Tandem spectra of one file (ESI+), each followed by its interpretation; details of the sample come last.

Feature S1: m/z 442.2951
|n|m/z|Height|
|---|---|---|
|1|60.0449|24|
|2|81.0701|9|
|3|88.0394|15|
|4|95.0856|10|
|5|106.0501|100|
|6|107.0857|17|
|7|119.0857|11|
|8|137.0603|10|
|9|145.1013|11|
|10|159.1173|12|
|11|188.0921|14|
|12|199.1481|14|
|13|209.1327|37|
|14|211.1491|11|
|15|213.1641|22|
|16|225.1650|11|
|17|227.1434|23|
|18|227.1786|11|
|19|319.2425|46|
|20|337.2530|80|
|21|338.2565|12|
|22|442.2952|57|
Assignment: Peaks explained: 337.2530 C24H33O+, 319.2425 C24H31+, 227.1434 C16H19O+, 213.1641 C16H21+, 209.1327 C16H17+, 106.0501 C3H8NO3+. Level 3: related to the [M+H-2H2O]+ ion of Ser-DCA, CC(CCC(=O)NC(CO)C(=O)O)C1CCC2C3CCC4CC(O)CCC4(C)C3CC(O)C12C, with -H2 (-2.0157 Da). Ion formula C27H40NO4+. The link is tentative. tR 4.3 min.

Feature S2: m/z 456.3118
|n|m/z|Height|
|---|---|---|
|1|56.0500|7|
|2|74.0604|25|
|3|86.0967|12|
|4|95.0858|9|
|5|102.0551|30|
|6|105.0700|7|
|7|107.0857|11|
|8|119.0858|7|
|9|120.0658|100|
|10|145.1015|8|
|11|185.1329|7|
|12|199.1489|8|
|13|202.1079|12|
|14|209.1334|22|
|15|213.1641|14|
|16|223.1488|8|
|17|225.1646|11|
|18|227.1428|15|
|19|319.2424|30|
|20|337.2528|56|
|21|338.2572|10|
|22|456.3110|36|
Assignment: Main product ions: 337.2528 C24H33O+, 120.0658 C4H10NO3+. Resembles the [M+H-2H2O]+ spectrum of Thr-UDCA (CC(O)C(NC(=O)CCC(C)C1CCC2C3C(O)CC4CC(O)CCC4(C)C3CCC12C)C(=O)O, m/z 458.3265); the precursor differs by -H2. Ion formula C28H42NO4+. Treat the relationship as a lead only. tR 4.4 min.

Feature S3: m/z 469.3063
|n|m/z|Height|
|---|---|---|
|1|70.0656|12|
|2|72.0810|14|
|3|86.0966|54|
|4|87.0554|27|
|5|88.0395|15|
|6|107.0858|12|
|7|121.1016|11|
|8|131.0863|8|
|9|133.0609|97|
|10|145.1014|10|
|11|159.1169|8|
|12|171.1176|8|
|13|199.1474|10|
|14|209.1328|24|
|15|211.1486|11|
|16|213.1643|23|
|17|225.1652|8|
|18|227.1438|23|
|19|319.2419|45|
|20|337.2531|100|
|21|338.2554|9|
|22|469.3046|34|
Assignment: Peaks explained: 337.2531 C24H33O+, 133.0609 C4H9N2O3+, 86.0966 C5H12N+. Ion C28H41N2O4+, likely [M+H-2H2O]+ of C28H44N2O6; structure open. Class: Steroids and steroid derivatives. (p = 0.91). tR 4.2 min.

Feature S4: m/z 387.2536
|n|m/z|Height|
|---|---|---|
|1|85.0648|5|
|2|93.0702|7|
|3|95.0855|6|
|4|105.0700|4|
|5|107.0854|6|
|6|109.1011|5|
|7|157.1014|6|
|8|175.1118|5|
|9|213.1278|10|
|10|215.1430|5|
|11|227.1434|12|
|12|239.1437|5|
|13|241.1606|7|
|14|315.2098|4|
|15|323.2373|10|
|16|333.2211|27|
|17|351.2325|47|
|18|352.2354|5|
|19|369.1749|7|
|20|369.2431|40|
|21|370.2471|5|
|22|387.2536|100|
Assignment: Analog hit: 3alpha,6beta,7beta,12alpha-Tetrahydroxy-5beta-cholan-24-oic Acid | CC(CCC(=O)O)C1CCC2C3C(O)C(O)C4CC(O)CCC4(C)C3CC(O)C12C | [M+H-2H2O]+ | delta -2.0157 | -H2. That gives C24H35O4+. Treat the relationship as a lead only. tR 4.3 min.

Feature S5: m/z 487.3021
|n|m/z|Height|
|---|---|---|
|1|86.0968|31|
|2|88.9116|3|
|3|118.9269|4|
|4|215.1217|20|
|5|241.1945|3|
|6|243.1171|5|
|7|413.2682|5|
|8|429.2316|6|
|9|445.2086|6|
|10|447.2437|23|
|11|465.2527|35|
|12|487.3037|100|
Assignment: Unassigned. tR 4.5 min.

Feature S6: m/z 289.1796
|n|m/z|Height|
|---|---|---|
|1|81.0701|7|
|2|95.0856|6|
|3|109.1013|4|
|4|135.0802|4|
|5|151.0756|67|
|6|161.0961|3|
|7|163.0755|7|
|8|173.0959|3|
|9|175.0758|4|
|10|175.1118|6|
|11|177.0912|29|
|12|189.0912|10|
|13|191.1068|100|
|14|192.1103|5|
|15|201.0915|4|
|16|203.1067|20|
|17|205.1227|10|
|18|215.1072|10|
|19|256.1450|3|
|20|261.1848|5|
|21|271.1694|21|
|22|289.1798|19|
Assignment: Peaks explained: 191.1068 C12H15O2+, 151.0756 C9H11O2+. The ion is C18H25O3+. (p = 0.99). tR 4.2 min.

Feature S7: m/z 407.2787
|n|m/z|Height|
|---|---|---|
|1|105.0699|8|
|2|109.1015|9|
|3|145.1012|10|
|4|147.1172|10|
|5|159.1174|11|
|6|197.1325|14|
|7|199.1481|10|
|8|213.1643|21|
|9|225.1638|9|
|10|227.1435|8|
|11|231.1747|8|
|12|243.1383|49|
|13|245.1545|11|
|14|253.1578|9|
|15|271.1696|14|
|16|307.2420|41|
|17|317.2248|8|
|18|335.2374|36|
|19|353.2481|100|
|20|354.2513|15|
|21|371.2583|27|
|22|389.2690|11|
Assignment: Losses: H4O2 (two waters) to 371.2583. Putatively 3-alpha-7-beta-12-keto (C24H38O5, [M+H]+): OC1CCC2(C)C(C1)CC(O)C1C2CC(=O)C2(C)C(C(C)CCC(=O)O)CCC12. (Lipids and lipid-like molecules > Steroids and steroid derivatives). tR 4.6 min.

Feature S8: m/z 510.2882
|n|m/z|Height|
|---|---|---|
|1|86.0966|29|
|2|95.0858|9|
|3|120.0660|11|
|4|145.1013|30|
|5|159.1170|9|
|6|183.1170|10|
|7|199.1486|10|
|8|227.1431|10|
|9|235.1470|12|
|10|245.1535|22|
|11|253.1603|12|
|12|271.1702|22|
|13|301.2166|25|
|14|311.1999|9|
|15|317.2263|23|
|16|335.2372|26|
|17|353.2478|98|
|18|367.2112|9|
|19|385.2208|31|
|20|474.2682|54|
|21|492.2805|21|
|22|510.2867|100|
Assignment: Level 4: C27H44NO6S+. tR 4.5 min.

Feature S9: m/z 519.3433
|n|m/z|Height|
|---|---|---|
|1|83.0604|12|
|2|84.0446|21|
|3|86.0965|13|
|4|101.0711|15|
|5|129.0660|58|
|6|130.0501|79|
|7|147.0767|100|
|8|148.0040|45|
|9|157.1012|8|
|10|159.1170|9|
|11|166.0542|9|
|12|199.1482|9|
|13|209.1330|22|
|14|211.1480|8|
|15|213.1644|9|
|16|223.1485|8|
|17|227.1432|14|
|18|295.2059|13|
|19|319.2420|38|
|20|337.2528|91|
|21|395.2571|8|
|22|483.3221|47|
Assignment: The ion is C29H47N2O6+. Class: Steroids and steroid derivatives. (p = 0.99). tR 4.2 min.

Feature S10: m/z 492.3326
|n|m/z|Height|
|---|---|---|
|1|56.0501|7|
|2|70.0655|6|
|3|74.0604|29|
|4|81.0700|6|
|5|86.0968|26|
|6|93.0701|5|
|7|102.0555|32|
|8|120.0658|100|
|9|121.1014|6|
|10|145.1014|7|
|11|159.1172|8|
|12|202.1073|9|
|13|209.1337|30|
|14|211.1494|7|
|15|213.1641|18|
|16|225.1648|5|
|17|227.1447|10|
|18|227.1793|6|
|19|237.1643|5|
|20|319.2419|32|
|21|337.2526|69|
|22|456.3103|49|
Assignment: The ion is C28H46NO6+. Class: Steroids and steroid derivatives. (p = 1.00). tR 4.4 min.

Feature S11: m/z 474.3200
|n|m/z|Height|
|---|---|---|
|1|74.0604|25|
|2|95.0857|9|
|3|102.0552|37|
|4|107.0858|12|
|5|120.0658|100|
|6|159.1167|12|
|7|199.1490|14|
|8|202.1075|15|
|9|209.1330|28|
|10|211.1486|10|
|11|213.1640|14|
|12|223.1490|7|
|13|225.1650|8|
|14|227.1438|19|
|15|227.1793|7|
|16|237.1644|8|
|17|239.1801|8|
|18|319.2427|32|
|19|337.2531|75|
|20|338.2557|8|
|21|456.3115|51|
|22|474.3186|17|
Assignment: Peaks explained: 456.3115 C28H42NO4+, 337.2531 C24H33O+, 227.1438 C16H19O+, 209.1330 C16H17+, 120.0658 C4H10NO3+, 102.0552 C4H8NO2+. Level 2: Thr-CA | C28H47NO7 | [M+H-2H2O]+ | CC(O)C(NC(=O)CCC(C)C1CCC2C3C(O)CC4CC(O)CCC4(C)C3CC(O)C12C)C(=O)O The isomer Thr-bMCA (CC(O)C(NC(=O)CCC(C)C1CCC2C3C(O)C(O)C4CC(O)CCC4(C)C3CCC12C)C(=O)O) fits about as well. tR 4.4 min.

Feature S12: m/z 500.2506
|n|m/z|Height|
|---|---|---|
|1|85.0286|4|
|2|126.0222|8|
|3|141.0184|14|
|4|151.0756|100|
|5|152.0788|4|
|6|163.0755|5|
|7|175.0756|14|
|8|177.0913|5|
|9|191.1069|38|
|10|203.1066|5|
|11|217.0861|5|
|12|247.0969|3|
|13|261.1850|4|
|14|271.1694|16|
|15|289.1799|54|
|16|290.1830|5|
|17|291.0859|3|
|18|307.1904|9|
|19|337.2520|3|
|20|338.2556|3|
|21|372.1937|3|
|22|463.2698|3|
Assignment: Ion C24H38NO10+, likely [M+NH4]+ of C24H34O10; structure open. (p = 0.98). tR 4.2 min.

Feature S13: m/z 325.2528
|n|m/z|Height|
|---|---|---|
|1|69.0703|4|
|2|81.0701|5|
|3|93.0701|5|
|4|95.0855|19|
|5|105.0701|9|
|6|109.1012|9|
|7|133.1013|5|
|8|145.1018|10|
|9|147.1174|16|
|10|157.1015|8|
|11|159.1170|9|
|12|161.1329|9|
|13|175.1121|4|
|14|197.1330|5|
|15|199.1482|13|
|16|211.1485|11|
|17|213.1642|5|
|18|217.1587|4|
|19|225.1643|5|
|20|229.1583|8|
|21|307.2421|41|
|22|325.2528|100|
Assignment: The ion is C23H33O+. Class: Steroids and steroid derivatives. (p = 0.98). tR 4.6 min.
Candidates for C23H36O3 [M+H-2H2O]+, with the chance of each: CC(CC=O)C1CCC2C3C(=O)CC4CC(O)CCC4(C)C3CCC12C (in silico) (7%) | CC12CCC3C(C(=O)CC4CCCCC43C)C1CCC2CCCC(=O)O (6%) | CC12CCC3C(C(=O)CC4CC(O)CCC43C)C1CCC2CCCC=O (3%) | other (84%)

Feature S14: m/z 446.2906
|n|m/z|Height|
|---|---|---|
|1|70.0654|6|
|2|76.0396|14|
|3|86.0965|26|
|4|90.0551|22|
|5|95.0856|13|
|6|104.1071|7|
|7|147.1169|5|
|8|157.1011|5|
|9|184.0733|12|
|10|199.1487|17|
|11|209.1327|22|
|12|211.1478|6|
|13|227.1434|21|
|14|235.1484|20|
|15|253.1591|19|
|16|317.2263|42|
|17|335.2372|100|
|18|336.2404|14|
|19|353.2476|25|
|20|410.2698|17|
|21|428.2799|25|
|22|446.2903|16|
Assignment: Main product ions: 335.2372 C24H31O+, 317.2263 C24H29+. The ion is C26H40NO5+. Class: Steroids and steroid derivatives. (p = 0.99). tR 4.2 min.

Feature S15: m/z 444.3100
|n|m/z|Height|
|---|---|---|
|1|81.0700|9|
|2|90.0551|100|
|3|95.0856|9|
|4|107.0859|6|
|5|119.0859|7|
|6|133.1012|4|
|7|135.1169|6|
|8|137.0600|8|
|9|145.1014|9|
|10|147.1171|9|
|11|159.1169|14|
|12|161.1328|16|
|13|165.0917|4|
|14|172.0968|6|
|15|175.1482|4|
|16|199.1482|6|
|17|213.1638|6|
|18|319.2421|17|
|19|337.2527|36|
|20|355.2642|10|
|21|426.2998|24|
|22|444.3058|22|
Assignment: Main product ions: 426.2998 C27H40NO3+, 337.2527 C24H33O+, 90.0551 C3H8NO2+. Ion C27H42NO4+, likely [M+H-2H2O]+ of C27H45NO6; structure open. Class: Steroids and steroid derivatives. (p = 0.81). tR 4.2 min.
Candidates for C27H45NO6 [M+H-2H2O]+, with the chance of each: Ala-aMCA, CC(NC(=O)CCC(C)C1CCC2C3C(O)C(O)C4CC(O)CCC4(C)C3CCC12C)C(=O)O (in silico) (22%) | other (78%)

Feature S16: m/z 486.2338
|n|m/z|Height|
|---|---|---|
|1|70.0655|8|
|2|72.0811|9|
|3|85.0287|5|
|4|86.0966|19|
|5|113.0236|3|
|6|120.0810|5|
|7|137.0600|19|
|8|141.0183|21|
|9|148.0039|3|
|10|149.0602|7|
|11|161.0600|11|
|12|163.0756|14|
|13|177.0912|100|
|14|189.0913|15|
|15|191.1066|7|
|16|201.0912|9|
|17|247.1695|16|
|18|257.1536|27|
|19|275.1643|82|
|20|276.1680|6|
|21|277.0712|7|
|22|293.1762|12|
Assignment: Ion C23H36NO10+, likely [M+NH4]+ of C23H32O10; structure open. (p = 0.97). tR 4.1 min.

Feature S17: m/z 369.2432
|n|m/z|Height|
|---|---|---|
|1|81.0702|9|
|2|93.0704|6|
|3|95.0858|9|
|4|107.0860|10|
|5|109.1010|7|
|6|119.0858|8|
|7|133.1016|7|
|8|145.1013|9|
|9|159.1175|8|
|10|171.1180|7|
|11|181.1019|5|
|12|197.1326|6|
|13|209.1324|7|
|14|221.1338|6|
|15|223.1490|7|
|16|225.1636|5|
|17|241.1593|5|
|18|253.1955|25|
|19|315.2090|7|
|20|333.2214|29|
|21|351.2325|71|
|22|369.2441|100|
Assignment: The ion is C24H33O3+. (p = 0.99). tR 4.4 min.

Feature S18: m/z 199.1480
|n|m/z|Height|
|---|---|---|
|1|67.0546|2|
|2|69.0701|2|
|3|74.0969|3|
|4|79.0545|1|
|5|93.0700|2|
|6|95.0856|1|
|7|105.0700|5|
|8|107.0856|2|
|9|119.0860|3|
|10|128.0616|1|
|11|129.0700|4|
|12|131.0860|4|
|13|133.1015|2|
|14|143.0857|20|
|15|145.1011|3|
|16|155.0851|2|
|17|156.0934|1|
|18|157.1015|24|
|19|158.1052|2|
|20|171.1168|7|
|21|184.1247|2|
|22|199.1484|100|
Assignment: Fragment formulas: 171.1168 C13H15+, 157.1015 C12H13+, 143.0857 C11H11+, 131.0860 C10H11+, 129.0700 C10H9+, 105.0700 C8H9+. The ion is C15H19+. (p = 1.00). tR 4.6 min.

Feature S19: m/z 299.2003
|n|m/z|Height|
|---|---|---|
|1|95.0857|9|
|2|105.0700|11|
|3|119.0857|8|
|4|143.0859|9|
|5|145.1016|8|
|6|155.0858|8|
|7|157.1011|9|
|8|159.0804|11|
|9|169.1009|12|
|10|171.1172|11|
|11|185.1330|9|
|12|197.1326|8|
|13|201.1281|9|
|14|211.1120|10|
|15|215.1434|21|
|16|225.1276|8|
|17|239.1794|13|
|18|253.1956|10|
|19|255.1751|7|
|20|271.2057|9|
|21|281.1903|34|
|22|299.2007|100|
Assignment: The ion is C20H27O2+. (p = 1.00). tR 4.5 min.

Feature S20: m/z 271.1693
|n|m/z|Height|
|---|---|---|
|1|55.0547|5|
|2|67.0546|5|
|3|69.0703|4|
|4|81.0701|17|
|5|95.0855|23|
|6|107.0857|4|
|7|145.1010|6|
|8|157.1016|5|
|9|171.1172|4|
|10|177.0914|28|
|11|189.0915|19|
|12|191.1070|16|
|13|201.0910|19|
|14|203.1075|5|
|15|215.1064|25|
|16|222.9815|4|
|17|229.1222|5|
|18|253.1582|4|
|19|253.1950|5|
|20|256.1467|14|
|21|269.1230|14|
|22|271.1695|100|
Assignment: Fragment formulas: 215.1064 C14H15O2+, 189.0915 C12H13O2+, 177.0914 C11H13O2+, 95.0855 C7H11+. The ion is C18H23O2+. (p = 0.98). tR 4.3 min.

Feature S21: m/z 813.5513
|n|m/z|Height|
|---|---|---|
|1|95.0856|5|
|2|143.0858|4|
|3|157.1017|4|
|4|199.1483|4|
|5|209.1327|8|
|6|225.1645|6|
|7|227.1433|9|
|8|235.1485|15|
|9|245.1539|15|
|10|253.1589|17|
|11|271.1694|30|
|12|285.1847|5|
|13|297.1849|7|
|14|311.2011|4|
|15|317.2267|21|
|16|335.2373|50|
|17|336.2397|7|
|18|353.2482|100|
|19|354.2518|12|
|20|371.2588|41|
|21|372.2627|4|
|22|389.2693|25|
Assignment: The ion is C48H77O10+. Class: Steroids and steroid derivatives. (p = 1.00). tR 4.6 min.
Candidates for C24H38O5 [2M+H]+, with the chance of each: 3-alpha-7-beta-12-keto, CC(CCC(=O)O)C1CCC2C3C(O)CC4CC(O)CCC4(C)C3CC(=O)C12C (30%) | other (70%)

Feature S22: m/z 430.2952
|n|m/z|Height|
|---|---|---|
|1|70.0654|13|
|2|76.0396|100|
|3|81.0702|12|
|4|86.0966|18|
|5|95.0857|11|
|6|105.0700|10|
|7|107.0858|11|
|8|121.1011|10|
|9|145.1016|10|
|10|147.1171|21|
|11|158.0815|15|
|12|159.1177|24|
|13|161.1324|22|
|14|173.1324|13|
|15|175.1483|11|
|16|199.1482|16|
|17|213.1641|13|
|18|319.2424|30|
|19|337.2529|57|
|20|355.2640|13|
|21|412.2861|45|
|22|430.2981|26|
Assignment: Fragments: 412.2861 C26H38NO3+, 337.2529 C24H33O+, 319.2424 C24H31+, 76.0396 C2H6NO2+. The ion is C26H40NO4+. Class: Steroids and steroid derivatives. (p = 1.00). tR 4.0 min.

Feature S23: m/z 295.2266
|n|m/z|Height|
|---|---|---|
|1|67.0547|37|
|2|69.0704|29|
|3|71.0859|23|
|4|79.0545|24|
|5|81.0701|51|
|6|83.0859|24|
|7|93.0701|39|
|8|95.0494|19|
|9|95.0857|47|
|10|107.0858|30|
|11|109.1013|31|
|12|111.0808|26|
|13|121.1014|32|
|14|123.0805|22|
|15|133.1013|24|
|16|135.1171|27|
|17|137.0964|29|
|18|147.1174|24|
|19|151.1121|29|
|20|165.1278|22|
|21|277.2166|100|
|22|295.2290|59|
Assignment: Fragment formulas: 277.2166 C18H29O2+, 121.1014 C9H13+, 95.0857 C7H11+, 93.0701 C7H9+, 81.0701 C6H9+, 67.0547 C5H7+. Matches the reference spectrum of FA 18:3;O: C18H30O3, ion [M+H]+. Belongs to fatty acid. tR 4.4 min.

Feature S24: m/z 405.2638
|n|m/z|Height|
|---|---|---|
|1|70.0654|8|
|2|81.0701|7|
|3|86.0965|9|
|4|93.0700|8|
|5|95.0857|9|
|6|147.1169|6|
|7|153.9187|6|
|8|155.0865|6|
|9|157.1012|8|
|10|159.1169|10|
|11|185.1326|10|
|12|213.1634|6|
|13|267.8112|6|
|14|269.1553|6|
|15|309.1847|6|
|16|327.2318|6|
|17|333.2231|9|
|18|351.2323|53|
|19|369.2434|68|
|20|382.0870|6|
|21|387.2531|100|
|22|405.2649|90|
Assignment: Ion C24H37O5+, likely [M+H]+ of C24H36O5; structure open. Class: Steroids and steroid derivatives. (p = 0.93). tR 4.2 min.
Candidates for C24H36O5 [M+H]+, with the chance of each: 3alpha,12alpha-Dihydroxy-6-oxo-5beta-chol-7-en-24-oic Acid, CC(CCC(=O)O)C1CCC2C3=CC(=O)C4CC(O)CCC4(C)C3CC(O)C21C (24%) | 2beta,3beta-Dihydroxy-6-oxo-5alpha-chol-7-en-24-oic acid, CC(CCC(=O)O)C1CCC2C3=CC(=O)C4CC(O)C(O)CC4(C)C3CCC21C (13%) | 6,7-diketolithocholic acid, CC(CCC(=O)O)C1CCC2C3C(=O)C(=O)C4CC(O)CCC4(C)C3CCC12C (11%) | CC(CCC(=O)O)C1CCC2C3C(=CC(=O)C12C)C1(C)CCC(O)CC1CC3O (8%) | 3alpha,11-Dihydroxy-12-oxo-5beta-chol-9(11)-en-24-oic Acid, CC(CCC(=O)O)C1CCC2C3CCC4CC(O)CCC4(C)C3=C(O)C(=O)C12C (6%) | other (38%)

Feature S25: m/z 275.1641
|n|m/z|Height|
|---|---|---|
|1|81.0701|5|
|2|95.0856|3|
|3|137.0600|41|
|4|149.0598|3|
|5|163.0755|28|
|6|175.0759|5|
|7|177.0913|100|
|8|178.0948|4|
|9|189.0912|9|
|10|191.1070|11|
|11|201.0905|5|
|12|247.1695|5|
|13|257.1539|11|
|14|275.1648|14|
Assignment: The ion is C17H23O3+. (p = 1.00). tR 4.1 min.

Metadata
Organism or sample type: Mus musculus
Acquired on: Q Exactive
Extract: methanol-water (1:1)
Material: duodenum
Method: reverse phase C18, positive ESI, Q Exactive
Title: ABX 3D Mouse Plates 1-16
Tags: 3DMouse
Accession: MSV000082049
